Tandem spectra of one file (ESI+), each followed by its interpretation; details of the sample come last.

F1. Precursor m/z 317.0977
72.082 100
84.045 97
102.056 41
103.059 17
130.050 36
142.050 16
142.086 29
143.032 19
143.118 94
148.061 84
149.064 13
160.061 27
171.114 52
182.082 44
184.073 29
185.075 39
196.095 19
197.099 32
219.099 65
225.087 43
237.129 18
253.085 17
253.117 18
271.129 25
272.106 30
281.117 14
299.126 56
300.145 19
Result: Best formula C12H16N2O8 as [M+H]+; not identified further. Eluted at 4.4 min.
Peaks:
- 72.082 C4H10N+
- 84.045 C4H6NO+
- 102.056 C4H8NO2+
- 130.050 C5H8NO3+
- 142.050 C6H8NO3+
- 142.086 C7H12NO2+
- 148.061 C5H10NO4+
- 160.061 C6H10NO4+
- 171.114 C8H15N2O2+
- 182.082 C9H12NO3+
- 219.099 C8H15N2O5+
- 225.087 C10H13N2O4+

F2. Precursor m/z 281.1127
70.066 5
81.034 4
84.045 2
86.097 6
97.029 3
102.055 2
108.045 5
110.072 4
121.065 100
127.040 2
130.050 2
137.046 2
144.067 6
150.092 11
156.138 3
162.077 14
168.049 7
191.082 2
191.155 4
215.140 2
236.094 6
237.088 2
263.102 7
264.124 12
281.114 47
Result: Ion C13H17N2O5+, likely [M+H]+ of C13H16N2O5; structure open. Confidence 0.72. Eluted at 4.6 min.
Peaks:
- 70.066 C4H8N+
- 81.034 C5H5O+
- 86.097 C5H12N+
- 108.045 C6H6NO+
- 121.065 C8H9O+
- 144.067 C6H10NO3+
- 150.092 C9H12NO+
- 162.077 C6H12NO4+
- 236.094 C12H14NO4+
- 281.114 C13H17N2O5+ (precursor)

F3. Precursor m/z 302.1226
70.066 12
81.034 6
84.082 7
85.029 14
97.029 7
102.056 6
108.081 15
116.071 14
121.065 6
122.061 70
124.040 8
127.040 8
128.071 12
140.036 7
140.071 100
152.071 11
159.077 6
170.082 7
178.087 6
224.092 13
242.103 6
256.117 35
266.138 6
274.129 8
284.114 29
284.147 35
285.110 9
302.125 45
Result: Ion C13H20NO7+, likely [M+H]+ of C13H19NO7; structure open. Confidence 0.97. Eluted at 4.4 min.
Peaks:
- 70.066 C4H8N+
- 81.034 C5H5O+
- 84.082 C5H10N+
- 85.029 C4H5O2+
- 97.029 C5H5O2+
- 102.056 C4H8NO2+
- 108.081 C7H10N+
- 116.071 C5H10NO2+
- 121.065 C8H9O+
- 122.061 C7H8NO+
- 124.040 C6H6NO2+
- 127.040 C6H7O3+
- 128.071 C6H10NO2+
- 140.036 C6H6NO3+
- 140.071 C7H10NO2+
- 152.071 C8H10NO2+
- 170.082 C8H12NO3+
- 178.087 C10H12NO2+
- 224.092 C11H14NO4+
- 242.103 C11H16NO5+
- 274.129 C12H20NO6+
- 284.114 C13H18NO6+
- 302.125 C13H20NO7+ (precursor)

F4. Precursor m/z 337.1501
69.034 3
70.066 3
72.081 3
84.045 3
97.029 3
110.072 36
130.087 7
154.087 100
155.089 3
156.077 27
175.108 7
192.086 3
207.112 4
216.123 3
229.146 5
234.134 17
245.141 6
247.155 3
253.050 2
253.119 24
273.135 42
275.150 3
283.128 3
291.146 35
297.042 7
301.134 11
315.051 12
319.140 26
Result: Formula C15H20N4O5 ([M+H]+), rings plus double bonds: 8. No structure assigned. Eluted at 4.2 min.
Peaks:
- 110.072 C5H8N3+
- 130.087 C6H12NO2+
- 154.087 C8H12NO2+
- 156.077 C6H10N3O2+
- 175.108 C7H15N2O3+
- 229.146 C13H17N4+
- 245.141 C13H17N4O+
- 253.119 C12H17N2O4+
- 273.135 C14H17N4O2+
- 291.146 C14H19N4O3+
- 319.140 C15H19N4O4+

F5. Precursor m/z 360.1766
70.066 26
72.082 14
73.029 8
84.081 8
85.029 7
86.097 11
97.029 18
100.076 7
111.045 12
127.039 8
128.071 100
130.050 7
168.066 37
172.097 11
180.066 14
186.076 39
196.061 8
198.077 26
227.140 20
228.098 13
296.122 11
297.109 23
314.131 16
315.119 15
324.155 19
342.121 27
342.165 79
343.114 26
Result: The ion is C15H26N3O7+. This ion alone may not settle the call. Confidence 0.94. Eluted at 4.4 min.
Peaks:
- 70.066 C4H8N+
- 72.082 C4H10N+
- 73.029 C3H5O2+
- 84.081 C5H10N+
- 85.029 C4H5O2+
- 86.097 C5H12N+
- 97.029 C5H5O2+
- 100.076 C5H10NO+
- 111.045 C6H7O2+
- 127.039 C6H7O3+
- 128.071 C6H10NO2+
- 130.050 C5H8NO3+
- 168.066 C8H10NO3+
- 172.097 C8H14NO3+
- 180.066 C9H10NO3+
- 186.076 C8H12NO4+
- 196.061 C9H10NO4+
- 198.077 C9H12NO4+
- 227.140 C11H19N2O3+
- 228.098 C9H14N3O4+
- 297.109 C13H17N2O6+

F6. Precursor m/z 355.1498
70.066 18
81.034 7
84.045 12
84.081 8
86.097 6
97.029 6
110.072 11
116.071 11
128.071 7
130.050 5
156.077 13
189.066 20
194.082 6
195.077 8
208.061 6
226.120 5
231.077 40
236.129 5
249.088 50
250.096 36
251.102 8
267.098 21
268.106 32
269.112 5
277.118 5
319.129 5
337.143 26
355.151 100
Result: The ion is C16H23N2O7+. This ion alone may not settle the call. Confidence 0.92. Eluted at 4.6 min.
Peaks:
- 70.066 C4H8N+
- 81.034 C5H5O+
- 84.045 C4H6NO+
- 84.081 C5H10N+
- 86.097 C5H12N+
- 97.029 C5H5O2+
- 116.071 C5H10NO2+
- 128.071 C6H10NO2+
- 130.050 C5H8NO3+
- 189.066 C10H9N2O2+
- 194.082 C10H12NO3+
- 195.077 C9H11N2O3+
- 208.061 C10H10NO4+
- 226.120 C12H18O4+•
- 236.129 C13H18NO3+
- 249.088 C12H13N2O4+
- 250.096 C12H14N2O4+•
- 267.098 C12H15N2O5+
- 268.106 C12H16N2O5+•
- 319.129 C16H19N2O5+
- 355.151 C16H23N2O7+ (precursor)

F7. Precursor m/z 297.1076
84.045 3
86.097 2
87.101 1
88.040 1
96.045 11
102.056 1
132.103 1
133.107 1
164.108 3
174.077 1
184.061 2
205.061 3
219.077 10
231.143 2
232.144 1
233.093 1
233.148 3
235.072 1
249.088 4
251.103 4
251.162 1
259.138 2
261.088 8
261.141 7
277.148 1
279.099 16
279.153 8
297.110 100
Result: Best formula C13H16N2O6 as [M+H]+; not identified further. Eluted at 4.5 min.
Peaks:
- 84.045 C4H6NO+
- 86.097 C5H12N+
- 88.040 C3H6NO2+
- 96.045 C5H6NO+
- 102.056 C4H8NO2+
- 164.108 C10H14NO+
- 174.077 C7H12NO4+
- 184.061 C8H10NO4+
- 205.061 C10H9N2O3+
- 219.077 C11H11N2O3+
- 233.093 C12H13N2O3+
- 235.072 C11H11N2O4+
- 249.088 C12H13N2O4+
- 251.103 C12H15N2O4+
- 261.088 C13H13N2O4+
- 279.099 C13H15N2O5+
- 297.110 C13H17N2O6+ (precursor)

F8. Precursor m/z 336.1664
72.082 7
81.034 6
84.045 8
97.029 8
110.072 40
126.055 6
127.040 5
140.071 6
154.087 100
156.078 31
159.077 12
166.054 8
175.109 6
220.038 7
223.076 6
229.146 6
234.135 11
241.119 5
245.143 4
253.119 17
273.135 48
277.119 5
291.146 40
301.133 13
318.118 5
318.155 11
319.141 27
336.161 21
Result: The ion is C15H22N5O4+. Confidence 0.95. Eluted at 4.2 min.
Peaks:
- 72.082 C4H10N+
- 81.034 C5H5O+
- 84.045 C4H6NO+
- 97.029 C5H5O2+
- 110.072 C5H8N3+
- 126.055 C6H8NO2+
- 127.040 C6H7O3+
- 140.071 C7H10NO2+
- 154.087 C8H12NO2+
- 156.078 C6H10N3O2+
- 159.077 C6H11N2O3+
- 175.109 C7H15N2O3+
- 229.146 C13H17N4+
- 241.119 C11H17N2O4+
- 253.119 C12H17N2O4+
- 273.135 C14H17N4O2+
- 277.119 C14H17N2O4+
- 291.146 C14H19N4O3+
- 319.141 C15H19N4O4+

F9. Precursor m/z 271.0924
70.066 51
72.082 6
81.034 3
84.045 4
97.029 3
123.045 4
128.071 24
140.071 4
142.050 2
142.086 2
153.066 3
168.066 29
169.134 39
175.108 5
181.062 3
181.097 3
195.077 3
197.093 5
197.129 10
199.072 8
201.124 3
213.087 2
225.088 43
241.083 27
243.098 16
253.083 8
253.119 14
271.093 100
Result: The ion is C11H15N2O6+. Class: Carboxylic acids and derivatives. Confidence 0.99. Eluted at 4.2 min.
Peaks:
- 70.066 C4H8N+
- 72.082 C4H10N+
- 81.034 C5H5O+
- 84.045 C4H6NO+
- 97.029 C5H5O2+
- 123.045 C7H7O2+
- 128.071 C6H10NO2+
- 140.071 C7H10NO2+
- 142.050 C6H8NO3+
- 142.086 C7H12NO2+
- 153.066 C7H9N2O2+
- 168.066 C8H10NO3+
- 181.062 C8H9N2O3+
- 181.097 C9H13N2O2+
- 195.077 C9H11N2O3+
- 197.093 C9H13N2O3+
- 199.072 C8H11N2O4+
- 213.087 C9H13N2O4+
- 225.088 C10H13N2O4+
- 241.083 C10H13N2O5+
- 243.098 C10H15N2O5+
- 253.083 C11H13N2O5+
- 271.093 C11H15N2O6+ (precursor)

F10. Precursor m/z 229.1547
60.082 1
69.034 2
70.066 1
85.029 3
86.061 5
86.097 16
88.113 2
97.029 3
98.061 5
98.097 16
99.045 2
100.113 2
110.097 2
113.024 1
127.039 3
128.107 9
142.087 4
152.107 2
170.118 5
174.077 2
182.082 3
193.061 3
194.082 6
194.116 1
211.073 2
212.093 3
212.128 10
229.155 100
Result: Ion formula probably C11H21N2O3+. Confidence 0.82. Eluted at 4.5 min.
Peaks:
- 60.082 C3H10N+
- 69.034 C4H5O+
- 70.066 C4H8N+
- 85.029 C4H5O2+
- 86.061 C4H8NO+
- 86.097 C5H12N+
- 88.113 C5H14N+
- 97.029 C5H5O2+
- 98.061 C5H8NO+
- 98.097 C6H12N+
- 99.045 C5H7O2+
- 100.113 C6H14N+
- 110.097 C7H12N+
- 113.024 C5H5O3+
- 127.039 C6H7O3+
- 128.107 C7H14NO+
- 142.087 C7H12NO2+
- 152.107 C9H14NO+
- 170.118 C9H16NO2+
- 212.128 C11H18NO3+
- 229.155 C11H21N2O3+ (precursor)

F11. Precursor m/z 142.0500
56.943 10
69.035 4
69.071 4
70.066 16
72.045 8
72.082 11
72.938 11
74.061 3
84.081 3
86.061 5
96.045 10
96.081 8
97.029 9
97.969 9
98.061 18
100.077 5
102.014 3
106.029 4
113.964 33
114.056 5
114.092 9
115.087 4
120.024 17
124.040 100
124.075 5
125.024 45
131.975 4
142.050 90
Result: The ion is C6H8NO3+. Confidence 0.99. Eluted at 4.2 min.
Peaks:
- 69.035 C4H5O+
- 70.066 C4H8N+
- 72.045 C3H6NO+
- 86.061 C4H8NO+
- 96.045 C5H6NO+
- 97.029 C5H5O2+
- 98.061 C5H8NO+
- 106.029 C6H4NO+
- 114.056 C5H8NO2+
- 124.040 C6H6NO2+
- 125.024 C6H5O3+
- 142.050 C6H8NO3+ (precursor)

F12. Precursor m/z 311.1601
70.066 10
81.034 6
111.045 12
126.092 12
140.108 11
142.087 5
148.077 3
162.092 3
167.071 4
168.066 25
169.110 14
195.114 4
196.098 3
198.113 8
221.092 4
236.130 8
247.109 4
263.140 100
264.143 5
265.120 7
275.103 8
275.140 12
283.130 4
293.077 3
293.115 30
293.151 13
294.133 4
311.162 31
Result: Ion formula probably C15H23N2O5+. This ion alone may not settle the call. Confidence 0.77. Eluted at 4.3 min.
Peaks:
- 70.066 C4H8N+
- 81.034 C5H5O+
- 111.045 C6H7O2+
- 126.092 C7H12NO+
- 140.108 C8H14NO+
- 142.087 C7H12NO2+
- 167.071 C9H11O3+
- 168.066 C8H10NO3+
- 198.113 C10H16NO3+
- 236.130 C13H18NO3+
- 263.140 C14H19N2O3+
- 265.120 C13H17N2O4+
- 275.140 C15H19N2O3+
- 293.151 C15H21N2O4+
- 311.162 C15H23N2O5+ (precursor)

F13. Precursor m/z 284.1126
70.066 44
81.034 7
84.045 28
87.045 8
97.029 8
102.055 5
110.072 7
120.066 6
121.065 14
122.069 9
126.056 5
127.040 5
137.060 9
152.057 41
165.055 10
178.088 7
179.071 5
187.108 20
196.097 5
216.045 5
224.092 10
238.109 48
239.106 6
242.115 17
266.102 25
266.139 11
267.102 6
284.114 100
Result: Ion C13H18NO6+, likely [M+H]+ of C13H17NO6; structure open. Class: Carboxylic acids and derivatives. Confidence 0.94. Eluted at 4.1 min.
Peaks:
- 70.066 C4H8N+
- 81.034 C5H5O+
- 84.045 C4H6NO+
- 87.045 C4H7O2+
- 97.029 C5H5O2+
- 102.055 C4H8NO2+
- 120.066 C4H10NO3+
- 121.065 C8H9O+
- 126.056 C6H8NO2+
- 127.040 C6H7O3+
- 137.060 C8H9O2+
- 165.055 C9H9O3+
- 178.088 C10H12NO2+
- 179.071 C10H11O3+
- 196.097 C10H14NO3+
- 238.109 C12H16NO4+
- 242.115 C12H18O5+•
- 266.102 C13H16NO5+
- 284.114 C13H18NO6+ (precursor)
Structure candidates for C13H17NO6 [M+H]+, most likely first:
- CC(O)C(NC(Cc1ccc(O)cc1)C(=O)O)C(=O)O: 11%
- not listed: 89%

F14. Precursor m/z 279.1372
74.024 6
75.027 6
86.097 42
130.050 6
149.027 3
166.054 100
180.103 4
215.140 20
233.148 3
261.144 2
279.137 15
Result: Ion C11H23N2O4S+, likely [M+H]+ of C11H22N2O4S; structure open. Confidence 0.97. Eluted at 4.1 min.
Peaks:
- 74.024 C2H4NO2+
- 75.027 C3H7S+
- 86.097 C5H12N+
- 130.050 C5H8NO3+
- 166.054 C5H12NO3S+
- 215.140 C10H19N2O3+
- 279.137 C11H23N2O4S+ (precursor)
Structure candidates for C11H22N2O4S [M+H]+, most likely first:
- Ile-Met(O), CCC(C)C(N)C(=O)NC(CC[S+](C)[O-])C(=O)O: 39%
- CC(C)CC(N)C(=O)NC(CCS(C)=O)C(=O)O: 18%
- not listed: 43%

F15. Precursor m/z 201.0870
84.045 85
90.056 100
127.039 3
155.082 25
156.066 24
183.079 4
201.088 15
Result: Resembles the [M+H]+ spectrum of Pyroglutamylglycine (O=C(O)CNC(=O)C1CCC(=O)N1, m/z 187.0713); the precursor differs by +CH2. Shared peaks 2, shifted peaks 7. So [M+H]+ of C8H12N2O4. The scaffold is a hypothesis. Eluted at 4.2 min.
Peaks:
- 84.045 C4H6NO+
- 90.056 C3H8NO2+
- 155.082 C7H11N2O2+
- 156.066 C7H10NO3+
- 201.088 C8H13N2O4+ (precursor)

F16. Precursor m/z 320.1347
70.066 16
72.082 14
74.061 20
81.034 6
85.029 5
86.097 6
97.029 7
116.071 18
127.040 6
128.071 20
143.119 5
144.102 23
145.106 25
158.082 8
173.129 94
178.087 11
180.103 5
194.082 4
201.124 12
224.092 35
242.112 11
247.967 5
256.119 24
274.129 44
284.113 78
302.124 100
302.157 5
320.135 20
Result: Ion C13H22NO8+, likely [M+H]+ of C13H21NO8; structure open. Confidence 0.96. Eluted at 4.1 min.
Peaks:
- 70.066 C4H8N+
- 72.082 C4H10N+
- 74.061 C3H8NO+
- 81.034 C5H5O+
- 85.029 C4H5O2+
- 86.097 C5H12N+
- 97.029 C5H5O2+
- 116.071 C5H10NO2+
- 127.040 C6H7O3+
- 128.071 C6H10NO2+
- 144.102 C7H14NO2+
- 158.082 C7H12NO3+
- 178.087 C10H12NO2+
- 180.103 C10H14NO2+
- 194.082 C10H12NO3+
- 224.092 C11H14NO4+
- 256.119 C12H18NO5+
- 274.129 C12H20NO6+
- 284.113 C13H18NO6+
- 302.124 C13H20NO7+
- 320.135 C13H22NO8+ (precursor)

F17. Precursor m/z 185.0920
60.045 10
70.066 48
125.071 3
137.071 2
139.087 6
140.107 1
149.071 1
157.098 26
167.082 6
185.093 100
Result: The ion is C8H13N2O3+. Confidence 1.00. Eluted at 4.5 min.
Peaks:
- 60.045 C2H6NO+
- 70.066 C4H8N+
- 125.071 C6H9N2O+
- 137.071 C7H9N2O+
- 139.087 C7H11N2O+
- 157.098 C7H13N2O2+
- 167.082 C8H11N2O2+
- 185.093 C8H13N2O3+ (precursor)
Structure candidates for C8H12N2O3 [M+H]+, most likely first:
- O=C1NC(CO)C(=O)N2CCCC12: 47%
- not listed: 53%

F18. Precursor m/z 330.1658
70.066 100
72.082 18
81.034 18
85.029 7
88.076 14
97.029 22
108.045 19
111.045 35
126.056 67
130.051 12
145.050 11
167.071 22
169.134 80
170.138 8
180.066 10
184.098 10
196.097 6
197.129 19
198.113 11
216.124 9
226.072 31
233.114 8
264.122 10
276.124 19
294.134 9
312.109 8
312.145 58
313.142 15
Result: C14H24N3O6+ fits the precursor and fragments; [M+H]+ of C14H23N3O6. Structure not assigned. Eluted at 4.2 min.
Peaks:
- 70.066 C4H8N+
- 72.082 C4H10N+
- 81.034 C5H5O+
- 85.029 C4H5O2+
- 88.076 C4H10NO+
- 97.029 C5H5O2+
- 108.045 C6H6NO+
- 111.045 C6H7O2+
- 126.056 C6H8NO2+
- 130.051 C5H8NO3+
- 145.050 C6H9O4+
- 167.071 C9H11O3+
- 169.134 C9H17N2O+
- 180.066 C9H10NO3+
- 184.098 C9H14NO3+
- 196.097 C10H14NO3+
- 197.129 C10H17N2O2+
- 198.113 C10H16NO3+
- 216.124 C10H18NO4+
- 226.072 C10H12NO5+
- 233.114 C9H17N2O5+
- 313.142 C14H21N2O6+

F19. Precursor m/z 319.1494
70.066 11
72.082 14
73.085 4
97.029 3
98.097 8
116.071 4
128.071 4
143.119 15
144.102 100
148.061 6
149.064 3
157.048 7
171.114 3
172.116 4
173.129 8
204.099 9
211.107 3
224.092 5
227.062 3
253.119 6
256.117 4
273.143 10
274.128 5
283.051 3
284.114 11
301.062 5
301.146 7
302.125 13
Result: Ion C13H23N2O7+, likely [M+H]+ of C13H22N2O7; structure open. Confidence 0.96. Eluted at 4.2 min.
Peaks:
- 70.066 C4H8N+
- 72.082 C4H10N+
- 98.097 C6H12N+
- 128.071 C6H10NO2+
- 143.119 C7H15N2O+
- 144.102 C7H14NO2+
- 148.061 C5H10NO4+
- 173.129 C8H17N2O2+
- 224.092 C11H14NO4+
- 253.119 C12H17N2O4+
- 284.114 C13H18NO6+
- 302.125 C13H20NO7+

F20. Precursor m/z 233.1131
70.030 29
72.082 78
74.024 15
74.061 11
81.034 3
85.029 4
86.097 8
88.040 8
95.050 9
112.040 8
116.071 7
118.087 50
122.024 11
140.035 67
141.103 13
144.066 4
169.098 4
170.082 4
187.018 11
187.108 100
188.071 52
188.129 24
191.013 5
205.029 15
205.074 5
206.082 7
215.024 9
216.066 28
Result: Ion C9H17N2O5+, likely [M+H]+ of C9H16N2O5; structure open. Confidence 0.99. Eluted at 4.5 min.
Peaks:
- 70.030 C3H4NO+
- 72.082 C4H10N+
- 74.024 C2H4NO2+
- 74.061 C3H8NO+
- 86.097 C5H12N+
- 88.040 C3H6NO2+
- 95.050 C6H7O+
- 112.040 C5H6NO2+
- 116.071 C5H10NO2+
- 118.087 C5H12NO2+
- 122.024 C6H4NO2+
- 140.035 C6H6NO3+
- 141.103 C7H13N2O+
- 144.066 C6H10NO3+
- 169.098 C8H13N2O2+
- 187.108 C8H15N2O3+

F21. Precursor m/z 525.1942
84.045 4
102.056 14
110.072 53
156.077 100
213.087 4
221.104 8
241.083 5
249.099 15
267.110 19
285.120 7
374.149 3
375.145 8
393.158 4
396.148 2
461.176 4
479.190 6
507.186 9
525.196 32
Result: The ion is C21H29N6O10+. Class: Polypeptides. Confidence 0.98. Eluted at 4.2 min.
Peaks:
- 102.056 C4H8NO2+
- 110.072 C5H8N3+
- 156.077 C6H10N3O2+
- 241.083 C10H13N2O5+
- 479.190 C20H27N6O8+
- 507.186 C21H27N6O9+
- 525.196 C21H29N6O10+ (precursor)

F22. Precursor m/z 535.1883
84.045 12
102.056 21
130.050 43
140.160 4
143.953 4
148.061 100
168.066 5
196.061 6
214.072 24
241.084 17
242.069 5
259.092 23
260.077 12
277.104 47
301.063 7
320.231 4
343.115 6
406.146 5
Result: Ion C20H31N4O13+, likely [M+H]+ of C20H30N4O13; structure open. Confidence 0.99. Eluted at 4.1 min.
Peaks:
- 84.045 C4H6NO+
- 102.056 C4H8NO2+
- 130.050 C5H8NO3+
- 148.061 C5H10NO4+
- 168.066 C8H10NO3+
- 196.061 C9H10NO4+
- 214.072 C9H12NO5+
- 241.084 C10H13N2O5+
- 260.077 C10H14NO7+
- 277.104 C10H17N2O7+
- 343.115 C14H19N2O8+
Structure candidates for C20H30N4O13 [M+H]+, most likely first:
- NC(CCC(=O)NC(CCC(=O)NC(CCC(=O)NC(CCC(=O)O)C(=O)O)C(=O)O)C(=O)O)C(=O)O (in silico): 15%
- NC(CCC(=O)NC(CCC(=O)NC(CCC(=O)O)C(=O)NC(CCC(=O)O)C(=O)O)C(=O)O)C(=O)O: 14%
- NC(CCC(=O)NC(CCC(=O)O)C(=O)NC(CCC(=O)NC(CCC(=O)O)C(=O)O)C(=O)O)C(=O)O: 10%
- not listed: 61%

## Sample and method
Source given for the study: cereal vinegar sediment (food)
Instrument: Q Exactive HF-X
Preparation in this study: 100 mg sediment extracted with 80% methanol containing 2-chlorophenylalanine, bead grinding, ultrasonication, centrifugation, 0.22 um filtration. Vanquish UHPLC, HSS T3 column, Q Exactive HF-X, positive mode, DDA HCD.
Sample metadata: extract: 80% methanol; material: cereal vinegar sediment; method: positive mode, HSS T3, Q Exactive HF-X
Dataset: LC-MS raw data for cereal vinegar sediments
Keywords: cereal vinegar sediment, LC-MS
